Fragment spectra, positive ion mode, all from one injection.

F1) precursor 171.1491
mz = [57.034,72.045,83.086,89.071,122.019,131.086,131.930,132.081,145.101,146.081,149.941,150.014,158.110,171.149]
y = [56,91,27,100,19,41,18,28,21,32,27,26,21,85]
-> C9H19N2O+; most likely C9H18N2O as [M+H]+. No structure assigned. Estimated probability 0.91. Retention time: 6.7 min.
Assigned peaks: m/z 57.034 C3H5O+; m/z 72.045 C3H6NO+; m/z 83.086 C6H11+; m/z 89.071 C3H9N2O+; m/z 171.149 C9H19N2O+ precursor

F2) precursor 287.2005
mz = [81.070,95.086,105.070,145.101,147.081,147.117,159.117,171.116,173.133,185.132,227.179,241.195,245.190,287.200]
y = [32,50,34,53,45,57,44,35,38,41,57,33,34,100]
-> Composition C19H27O2+; not identified further. Estimated probability 1.00. Retention time: 6.6 min.
Assigned peaks: m/z 81.070 C6H9+; m/z 95.086 C7H11+; m/z 105.070 C8H9+; m/z 145.101 C11H13+; m/z 147.081 C10H11O+; m/z 147.117 C11H15+; m/z 159.117 C12H15+; m/z 171.116 C13H15+; m/z 173.133 C13H17+; m/z 185.132 C14H17+; m/z 227.179 C17H23+; m/z 241.195 C18H25+; m/z 245.190 C17H25O+; m/z 287.200 C19H27O2+ precursor

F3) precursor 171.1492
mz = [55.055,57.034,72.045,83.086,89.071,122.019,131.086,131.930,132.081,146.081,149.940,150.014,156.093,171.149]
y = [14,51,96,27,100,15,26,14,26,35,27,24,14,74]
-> C9H19N2O+; most likely C9H18N2O as [M+H]+. No structure assigned. Estimated probability 0.95. Retention time: 6.6 min.
Assigned peaks: m/z 55.055 C4H7+; m/z 57.034 C3H5O+; m/z 72.045 C3H6NO+; m/z 83.086 C6H11+; m/z 89.071 C3H9N2O+; m/z 171.149 C9H19N2O+ precursor

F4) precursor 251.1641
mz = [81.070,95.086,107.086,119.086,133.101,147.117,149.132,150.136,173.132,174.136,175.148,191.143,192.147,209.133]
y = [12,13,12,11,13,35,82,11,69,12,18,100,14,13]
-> Composition C15H23O3+; not identified further. Estimated probability 1.00. Retention time: 6.8 min.
Assigned peaks: m/z 81.070 C6H9+; m/z 95.086 C7H11+; m/z 107.086 C8H11+; m/z 119.086 C9H11+; m/z 147.117 C11H15+; m/z 149.132 C11H17+; m/z 173.132 C13H17+; m/z 175.148 C13H19+; m/z 191.143 C13H19O+

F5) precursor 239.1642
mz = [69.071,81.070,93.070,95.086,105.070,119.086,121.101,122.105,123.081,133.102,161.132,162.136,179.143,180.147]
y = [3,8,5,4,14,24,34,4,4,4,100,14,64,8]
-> Composition C14H23O3+; not identified further. Estimated probability 1.00. Retention time: 6.4 min.
Assigned peaks: m/z 81.070 C6H9+; m/z 93.070 C7H9+; m/z 95.086 C7H11+; m/z 105.070 C8H9+; m/z 119.086 C9H11+; m/z 123.081 C8H11O+; m/z 161.132 C12H17+; m/z 179.143 C12H19O+

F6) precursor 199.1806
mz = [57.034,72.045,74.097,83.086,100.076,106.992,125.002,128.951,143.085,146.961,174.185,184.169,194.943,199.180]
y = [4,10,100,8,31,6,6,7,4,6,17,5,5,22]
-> C11H23N2O+; most likely C11H22N2O as [M+H]+. No structure assigned. Estimated probability 0.95. Retention time: 6.0 min.
Ranked candidates for C11H22N2O [M+H]+: 3-cyclohexyl-1,1-diethylurea, CCN(CC)C(=O)NC1CCCCC1 (0.45); none of these (0.55)
Assigned peaks: m/z 57.034 C3H5O+; m/z 72.045 C3H6NO+; m/z 74.097 C4H12N+; m/z 83.086 C6H11+; m/z 100.076 C5H10NO+; m/z 199.180 C11H23N2O+ precursor

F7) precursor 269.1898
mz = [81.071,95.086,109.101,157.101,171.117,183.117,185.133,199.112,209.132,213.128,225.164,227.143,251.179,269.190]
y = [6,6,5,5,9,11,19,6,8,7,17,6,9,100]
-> Composition C19H25O+; not identified further. Estimated probability 1.00. Retention time: 6.5 min.
Assigned peaks: m/z 81.071 C6H9+; m/z 95.086 C7H11+; m/z 109.101 C8H13+; m/z 157.101 C12H13+; m/z 171.117 C13H15+; m/z 183.117 C14H15+; m/z 185.133 C14H17+; m/z 199.112 C14H15O+; m/z 213.128 C15H17O+; m/z 225.164 C17H21+; m/z 227.143 C16H19O+; m/z 269.190 C19H25O+ precursor

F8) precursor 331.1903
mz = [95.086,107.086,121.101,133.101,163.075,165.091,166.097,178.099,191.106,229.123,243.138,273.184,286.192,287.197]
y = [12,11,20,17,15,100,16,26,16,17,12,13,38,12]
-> Composition C20H27O4+; not identified further. Estimated probability 1.00. Retention time: 6.4 min.
Assigned peaks: m/z 95.086 C7H11+; m/z 107.086 C8H11+; m/z 163.075 C10H11O2+; m/z 165.091 C10H13O2+; m/z 178.099 C11H14O2+•; m/z 191.106 C12H15O2+; m/z 229.123 C15H17O2+; m/z 243.138 C16H19O2+

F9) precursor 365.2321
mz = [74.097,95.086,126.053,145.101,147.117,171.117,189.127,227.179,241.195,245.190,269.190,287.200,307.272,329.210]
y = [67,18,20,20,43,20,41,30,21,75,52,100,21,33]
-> C21H33O5+; most likely C21H32O5 as [M+H]+. No structure assigned. Estimated probability 0.90. Retention time: 6.6 min.
Assigned peaks: m/z 95.086 C7H11+; m/z 145.101 C11H13+; m/z 147.117 C11H15+; m/z 171.117 C13H15+; m/z 189.127 C13H17O+; m/z 241.195 C18H25+; m/z 245.190 C17H25O+; m/z 287.200 C19H27O2+

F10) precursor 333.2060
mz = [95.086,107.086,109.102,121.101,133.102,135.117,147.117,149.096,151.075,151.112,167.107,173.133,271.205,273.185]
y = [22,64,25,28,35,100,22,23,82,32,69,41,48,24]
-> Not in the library, but it fragments like 7-ethenyl-1,4a,7-trimethyl-6-oxo-2,3,4,8,8a,9,10,10a-octahydrophenanthrene-1-carboxylic acid (C=CC1(C)CC2CCC3C(C)(C(=O)O)CCCC3(C)C2=CC1=O) offset by +15.9949 = +O. Ion C20H29O4+, neutral C20H28O4. Treat the relationship as a lead only. Retention time: 6.7 min.
Assigned peaks: m/z 95.086 C7H11+; m/z 107.086 C8H11+; m/z 109.102 C8H13+; m/z 135.117 C10H15+; m/z 147.117 C11H15+; m/z 149.096 C10H13O+; m/z 151.075 C9H11O2+; m/z 151.112 C10H15O+; m/z 173.133 C13H17+; m/z 271.205 C19H27O+

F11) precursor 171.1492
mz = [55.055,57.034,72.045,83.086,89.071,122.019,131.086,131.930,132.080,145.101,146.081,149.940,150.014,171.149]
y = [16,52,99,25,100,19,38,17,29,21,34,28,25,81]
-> C9H19N2O+; most likely C9H18N2O as [M+H]+. No structure assigned. Estimated probability 0.93. Retention time: 6.5 min.
Assigned peaks: m/z 55.055 C4H7+; m/z 57.034 C3H5O+; m/z 72.045 C3H6NO+; m/z 83.086 C6H11+; m/z 89.071 C3H9N2O+; m/z 171.149 C9H19N2O+ precursor

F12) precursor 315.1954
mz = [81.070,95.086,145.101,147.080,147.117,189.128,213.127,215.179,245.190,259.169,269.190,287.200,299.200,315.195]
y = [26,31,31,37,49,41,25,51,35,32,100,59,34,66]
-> Composition C20H27O3+; not identified further. Estimated probability 0.99. Retention time: 6.6 min.
Ranked candidates for C20H28O4 [M+H-H2O]+: CC(C)(O)c1ccc2c(c1)C(O)CC1C(C)(C(=O)O)CCCC21C (0.20); CC(C)c1ccc2c(c1)C(OO)CC1C(C)(C(=O)O)CCCC21C (0.05); C=C1C(=O)C23CCC4C(C)(C(=O)O)CCCC4(C)C2C(O)CC1C3 (0.03); none of these (0.72)
Assigned peaks: m/z 81.070 C6H9+; m/z 95.086 C7H11+; m/z 145.101 C11H13+; m/z 147.080 C10H11O+; m/z 147.117 C11H15+; m/z 189.128 C13H17O+; m/z 213.127 C15H17O+; m/z 215.179 C16H23+; m/z 245.190 C17H25O+; m/z 259.169 C17H23O2+; m/z 269.190 C19H25O+; m/z 315.195 C20H27O3+ precursor

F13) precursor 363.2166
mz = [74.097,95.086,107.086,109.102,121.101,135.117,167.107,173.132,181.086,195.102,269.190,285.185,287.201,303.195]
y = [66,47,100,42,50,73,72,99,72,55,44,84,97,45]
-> C21H31O5+; most likely C21H30O5 as [M+H]+. No structure assigned. Estimated probability 0.92. Retention time: 6.3 min.
Ranked candidates for C21H30O5 [M+H]+: C=C1CCC2C(C)(C(=O)O)CCCC2(C)C1CCC1=CC(OC)OC1=O (0.41); COC1OC(=O)C2=C1CCC1C2(C)CCC2C(C)(C(=O)O)CCCC21C (0.10); none of these (0.49)
Assigned peaks: m/z 95.086 C7H11+; m/z 107.086 C8H11+; m/z 109.102 C8H13+; m/z 135.117 C10H15+; m/z 167.107 C10H15O2+; m/z 173.132 C13H17+; m/z 181.086 C10H13O3+; m/z 195.102 C11H15O3+; m/z 269.190 C19H25O+; m/z 285.185 C19H25O2+; m/z 287.201 C19H27O2+

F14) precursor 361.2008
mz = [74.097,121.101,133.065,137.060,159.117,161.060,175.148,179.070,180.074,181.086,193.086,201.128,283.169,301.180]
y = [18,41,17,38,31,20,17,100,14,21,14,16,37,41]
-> Composition C21H29O5+; not identified further. Estimated probability 1.00. Retention time: 6.6 min.
Assigned peaks: m/z 133.065 C9H9O+; m/z 137.060 C8H9O2+; m/z 159.117 C12H15+; m/z 161.060 C10H9O2+; m/z 175.148 C13H19+; m/z 179.070 C10H11O3+; m/z 181.086 C10H13O3+; m/z 193.086 C11H13O3+; m/z 201.128 C14H17O+; m/z 301.180 C19H25O3+

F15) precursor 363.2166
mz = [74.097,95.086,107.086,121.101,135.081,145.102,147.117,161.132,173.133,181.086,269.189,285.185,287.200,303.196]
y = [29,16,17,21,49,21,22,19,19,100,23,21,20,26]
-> C21H31O5+; most likely C21H30O5 as [M+H]+. No structure assigned. Estimated probability 0.94. Retention time: 6.4 min.
Assigned peaks: m/z 95.086 C7H11+; m/z 107.086 C8H11+; m/z 135.081 C9H11O+; m/z 145.102 C11H13+; m/z 147.117 C11H15+; m/z 161.132 C12H17+; m/z 173.133 C13H17+; m/z 181.086 C10H13O3+; m/z 285.185 C19H25O2+; m/z 287.200 C19H27O2+; m/z 303.196 C19H27O3+

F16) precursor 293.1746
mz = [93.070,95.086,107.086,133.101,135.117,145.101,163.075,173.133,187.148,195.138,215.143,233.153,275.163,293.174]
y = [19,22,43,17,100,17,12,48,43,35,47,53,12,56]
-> C17H25O4+; most likely C17H24O4 as [M+H]+. No structure assigned. Estimated probability 0.95. Retention time: 6.8 min.
Ranked candidates for C17H24O4 [M+H]+: COC(=O)C1(C)CCCC2(C)C3=C(CCC12)COC(=O)C3 (0.32); CC1CC2OC(=O)C3(C)CCCC(C)(C23)C12CCC(=O)O2 (0.03); none of these (0.65)
Assigned peaks: m/z 93.070 C7H9+; m/z 95.086 C7H11+; m/z 107.086 C8H11+; m/z 135.117 C10H15+; m/z 145.101 C11H13+; m/z 163.075 C10H11O2+; m/z 173.133 C13H17+; m/z 187.148 C14H19+; m/z 195.138 C12H19O2+; m/z 215.143 C15H19O+; m/z 233.153 C15H21O2+; m/z 293.174 C17H25O4+ precursor

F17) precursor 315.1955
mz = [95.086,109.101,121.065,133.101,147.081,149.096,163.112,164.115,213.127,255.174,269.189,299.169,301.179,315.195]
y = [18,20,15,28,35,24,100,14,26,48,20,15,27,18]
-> Composition C20H27O3+; not identified further. Estimated probability 1.00. Retention time: 6.4 min.
Ranked candidates for C20H26O3 [M+H]+: CC(C)c1ccc2c(c1)C(=O)CC1C(C)(C(=O)O)CCCC21C (0.06); 12-Oxograndiflorenic acid, C=C1CC23CCC4C(C)(C(=O)O)CCCC4(C)C2=CC(=O)C1C3 (0.04); none of these (0.90)
Assigned peaks: m/z 95.086 C7H11+; m/z 109.101 C8H13+; m/z 121.065 C8H9O+; m/z 147.081 C10H11O+; m/z 149.096 C10H13O+; m/z 163.112 C11H15O+; m/z 213.127 C15H17O+; m/z 255.174 C18H23O+; m/z 315.195 C20H27O3+ precursor

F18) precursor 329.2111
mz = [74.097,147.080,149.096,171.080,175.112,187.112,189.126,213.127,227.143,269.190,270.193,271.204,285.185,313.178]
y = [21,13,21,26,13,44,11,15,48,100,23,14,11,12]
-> Composition C21H29O3+; not identified further. Estimated probability 1.00. Retention time: 6.1 min.
Assigned peaks: m/z 147.080 C10H11O+; m/z 149.096 C10H13O+; m/z 171.080 C12H11O+; m/z 175.112 C12H15O+; m/z 187.112 C13H15O+; m/z 213.127 C15H17O+; m/z 227.143 C16H19O+; m/z 269.190 C19H25O+; m/z 285.185 C19H25O2+

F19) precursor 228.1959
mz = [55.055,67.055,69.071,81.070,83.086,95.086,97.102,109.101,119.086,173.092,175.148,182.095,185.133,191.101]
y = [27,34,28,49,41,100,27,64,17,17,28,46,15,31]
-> Composition C13H26NO2+; not identified further. Estimated probability 1.00. Retention time: 6.1 min.
Assigned peaks: m/z 55.055 C4H7+; m/z 67.055 C5H7+; m/z 69.071 C5H9+; m/z 81.070 C6H9+; m/z 83.086 C6H11+; m/z 95.086 C7H11+; m/z 97.102 C7H13+; m/z 109.101 C8H13+; m/z 119.086 C9H11+; m/z 175.148 C13H19+

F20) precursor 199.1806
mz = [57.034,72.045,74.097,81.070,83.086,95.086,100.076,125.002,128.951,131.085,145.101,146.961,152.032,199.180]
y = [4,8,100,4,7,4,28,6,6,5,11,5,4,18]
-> C11H23N2O+; most likely C11H22N2O as [M+H]+. No structure assigned. Estimated probability 0.95. Retention time: 6.4 min.
Ranked candidates for C11H22N2O [M+H]+: 3-cyclohexyl-1,1-diethylurea, CCN(CC)C(=O)NC1CCCCC1 (0.45); none of these (0.55)
Assigned peaks: m/z 57.034 C3H5O+; m/z 72.045 C3H6NO+; m/z 74.097 C4H12N+; m/z 83.086 C6H11+; m/z 100.076 C5H10NO+; m/z 199.180 C11H23N2O+ precursor

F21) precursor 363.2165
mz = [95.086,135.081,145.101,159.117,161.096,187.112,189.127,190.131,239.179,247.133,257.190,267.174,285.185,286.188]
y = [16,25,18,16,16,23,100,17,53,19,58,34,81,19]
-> C21H31O5+; most likely C21H30O5 as [M+H]+. No structure assigned. Estimated probability 0.96. Retention time: 6.2 min.
Assigned peaks: m/z 95.086 C7H11+; m/z 135.081 C9H11O+; m/z 145.101 C11H13+; m/z 159.117 C12H15+; m/z 161.096 C11H13O+; m/z 187.112 C13H15O+; m/z 189.127 C13H17O+; m/z 239.179 C18H23+; m/z 247.133 C15H19O3+; m/z 257.190 C18H25O+; m/z 267.174 C19H23O+; m/z 285.185 C19H25O2+

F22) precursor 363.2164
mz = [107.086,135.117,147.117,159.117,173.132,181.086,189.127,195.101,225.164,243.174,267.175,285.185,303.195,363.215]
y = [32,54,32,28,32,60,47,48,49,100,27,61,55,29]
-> C21H31O5+; most likely C21H30O5 as [M+H]+. No structure assigned. Estimated probability 0.98. Retention time: 6.5 min.
Ranked candidates for C21H30O5 [M+H]+: CC(=O)OC1CCC2(C)C(CCC3C4CCC(=O)OC4(C)CC(=O)C32)C1 (0.07); CC(=O)OC1CCC2(C)C(CCC3(C)C(=O)C4(C)OC(=O)CC342)C1(C)C (0.04); none of these (0.89)
Assigned peaks: m/z 107.086 C8H11+; m/z 135.117 C10H15+; m/z 147.117 C11H15+; m/z 159.117 C12H15+; m/z 173.132 C13H17+; m/z 181.086 C10H13O3+; m/z 189.127 C13H17O+; m/z 195.101 C11H15O3+; m/z 225.164 C17H21+; m/z 243.174 C17H23O+; m/z 267.175 C19H23O+; m/z 285.185 C19H25O2+; m/z 303.195 C19H27O3+; m/z 363.215 C21H31O5+ precursor

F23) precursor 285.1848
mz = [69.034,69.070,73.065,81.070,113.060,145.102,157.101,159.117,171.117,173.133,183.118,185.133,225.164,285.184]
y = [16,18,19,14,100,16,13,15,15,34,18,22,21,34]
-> Composition C19H25O2+; not identified further. Estimated probability 0.99. Retention time: 6.3 min.
Assigned peaks: m/z 69.034 C4H5O+; m/z 69.070 C5H9+; m/z 73.065 C4H9O+; m/z 81.070 C6H9+; m/z 113.060 C6H9O2+; m/z 145.102 C11H13+; m/z 157.101 C12H13+; m/z 159.117 C12H15+; m/z 171.117 C13H15+; m/z 173.133 C13H17+; m/z 183.118 C14H15+; m/z 185.133 C14H17+; m/z 225.164 C17H21+; m/z 285.184 C19H25O2+ precursor

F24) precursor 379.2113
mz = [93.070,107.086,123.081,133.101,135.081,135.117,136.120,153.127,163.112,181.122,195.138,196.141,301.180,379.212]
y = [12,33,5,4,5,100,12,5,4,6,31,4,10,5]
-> C21H31O6+; most likely C21H30O6 as [M+H]+. No structure assigned. Estimated probability 0.85. Retention time: 6.8 min.
Assigned peaks: m/z 93.070 C7H9+; m/z 107.086 C8H11+; m/z 123.081 C8H11O+; m/z 135.081 C9H11O+; m/z 135.117 C10H15+; m/z 153.127 C10H17O+; m/z 163.112 C11H15O+; m/z 181.122 C11H17O2+; m/z 195.138 C12H19O2+; m/z 301.180 C19H25O3+; m/z 379.212 C21H31O6+ precursor

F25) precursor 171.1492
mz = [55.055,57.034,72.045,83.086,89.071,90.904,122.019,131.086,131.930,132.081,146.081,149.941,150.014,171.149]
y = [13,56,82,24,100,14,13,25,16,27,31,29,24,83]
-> C9H19N2O+; most likely C9H18N2O as [M+H]+. No structure assigned. Estimated probability 0.92. Retention time: 6.2 min.
Assigned peaks: m/z 55.055 C4H7+; m/z 57.034 C3H5O+; m/z 72.045 C3H6NO+; m/z 83.086 C6H11+; m/z 89.071 C3H9N2O+; m/z 171.149 C9H19N2O+ precursor

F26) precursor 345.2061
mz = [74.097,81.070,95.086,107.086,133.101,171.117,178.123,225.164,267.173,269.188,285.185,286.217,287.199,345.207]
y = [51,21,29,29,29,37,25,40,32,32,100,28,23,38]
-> Composition C21H29O4+; not identified further. Estimated probability 0.99. Retention time: 6.4 min.
Assigned peaks: m/z 81.070 C6H9+; m/z 95.086 C7H11+; m/z 107.086 C8H11+; m/z 171.117 C13H15+; m/z 225.164 C17H21+; m/z 285.185 C19H25O2+; m/z 345.207 C21H29O4+ precursor

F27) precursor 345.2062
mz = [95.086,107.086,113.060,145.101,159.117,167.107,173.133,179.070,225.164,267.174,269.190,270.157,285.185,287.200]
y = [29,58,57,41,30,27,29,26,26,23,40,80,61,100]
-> Composition C21H29O4+; not identified further. Estimated probability 0.90. Retention time: 6.3 min.
Assigned peaks: m/z 95.086 C7H11+; m/z 107.086 C8H11+; m/z 113.060 C6H9O2+; m/z 145.101 C11H13+; m/z 159.117 C12H15+; m/z 167.107 C10H15O2+; m/z 173.133 C13H17+; m/z 179.070 C10H11O3+; m/z 225.164 C17H21+; m/z 267.174 C19H23O+; m/z 269.190 C19H25O+; m/z 285.185 C19H25O2+; m/z 287.200 C19H27O2+

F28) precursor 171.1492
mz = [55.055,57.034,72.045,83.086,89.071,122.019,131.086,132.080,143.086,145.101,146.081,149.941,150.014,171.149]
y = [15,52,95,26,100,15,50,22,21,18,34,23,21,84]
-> C9H19N2O+; most likely C9H18N2O as [M+H]+. No structure assigned. Estimated probability 0.93. Retention time: 6.1 min.
Assigned peaks: m/z 55.055 C4H7+; m/z 57.034 C3H5O+; m/z 72.045 C3H6NO+; m/z 83.086 C6H11+; m/z 89.071 C3H9N2O+; m/z 171.149 C9H19N2O+ precursor

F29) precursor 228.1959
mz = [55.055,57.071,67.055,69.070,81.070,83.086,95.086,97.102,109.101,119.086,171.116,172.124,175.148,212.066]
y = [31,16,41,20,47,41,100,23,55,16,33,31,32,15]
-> Composition C13H26NO2+; not identified further. Estimated probability 1.00. Retention time: 6.0 min.
Assigned peaks: m/z 55.055 C4H7+; m/z 57.071 C4H9+; m/z 67.055 C5H7+; m/z 69.070 C5H9+; m/z 81.070 C6H9+; m/z 83.086 C6H11+; m/z 95.086 C7H11+; m/z 97.102 C7H13+; m/z 109.101 C8H13+; m/z 119.086 C9H11+; m/z 175.148 C13H19+

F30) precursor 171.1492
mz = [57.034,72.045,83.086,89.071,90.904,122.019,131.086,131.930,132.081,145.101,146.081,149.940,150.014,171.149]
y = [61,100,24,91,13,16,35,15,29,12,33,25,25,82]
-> C9H19N2O+; most likely C9H18N2O as [M+H]+. No structure assigned. Estimated probability 0.93. Retention time: 6.8 min.
Assigned peaks: m/z 57.034 C3H5O+; m/z 72.045 C3H6NO+; m/z 83.086 C6H11+; m/z 89.071 C3H9N2O+; m/z 171.149 C9H19N2O+ precursor

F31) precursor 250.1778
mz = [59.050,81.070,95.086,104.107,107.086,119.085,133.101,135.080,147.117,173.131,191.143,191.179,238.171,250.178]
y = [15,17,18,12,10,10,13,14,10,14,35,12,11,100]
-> Composition C13H25NNaO2+; not identified further. This ion alone may not settle the call. Estimated probability 0.96. Retention time: 6.2 min.
Assigned peaks: m/z 59.050 C3H7O+; m/z 81.070 C6H9+; m/z 95.086 C7H11+; m/z 104.107 C5H14NO+; m/z 107.086 C8H11+; m/z 119.085 C9H11+; m/z 135.080 C9H11O+; m/z 147.117 C11H15+; m/z 191.143 C13H19O+; m/z 250.178 C13H25NNaO2+ precursor

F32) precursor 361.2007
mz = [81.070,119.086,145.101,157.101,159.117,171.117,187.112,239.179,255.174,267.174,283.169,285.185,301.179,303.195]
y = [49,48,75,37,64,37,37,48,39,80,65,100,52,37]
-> Composition C21H29O5+; not identified further. Estimated probability 0.99. Retention time: 6.7 min.
Assigned peaks: m/z 81.070 C6H9+; m/z 119.086 C9H11+; m/z 145.101 C11H13+; m/z 157.101 C12H13+; m/z 159.117 C12H15+; m/z 171.117 C13H15+; m/z 187.112 C13H15O+; m/z 239.179 C18H23+; m/z 255.174 C18H23O+; m/z 267.174 C19H23O+; m/z 283.169 C19H23O2+; m/z 285.185 C19H25O2+; m/z 303.195 C19H27O3+

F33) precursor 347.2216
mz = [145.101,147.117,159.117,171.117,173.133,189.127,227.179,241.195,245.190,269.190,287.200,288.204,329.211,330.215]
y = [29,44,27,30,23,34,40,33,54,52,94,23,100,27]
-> C21H31O4+; most likely C21H30O4 as [M+H]+. No structure assigned. Estimated probability 0.91. Retention time: 6.6 min.
Assigned peaks: m/z 145.101 C11H13+; m/z 147.117 C11H15+; m/z 159.117 C12H15+; m/z 171.117 C13H15+; m/z 173.133 C13H17+; m/z 189.127 C13H17O+; m/z 227.179 C17H23+; m/z 241.195 C18H25+; m/z 245.190 C17H25O+; m/z 269.190 C19H25O+; m/z 287.200 C19H27O2+; m/z 329.211 C21H29O3+

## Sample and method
Source given for the study: environmental samples
MS platform: Q Exactive HF
Preparation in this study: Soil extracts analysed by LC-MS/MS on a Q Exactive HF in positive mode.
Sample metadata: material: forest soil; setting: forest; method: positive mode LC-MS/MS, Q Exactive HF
Dataset: Tuebingen Forest Soil Meta-Metabolome
MassIVE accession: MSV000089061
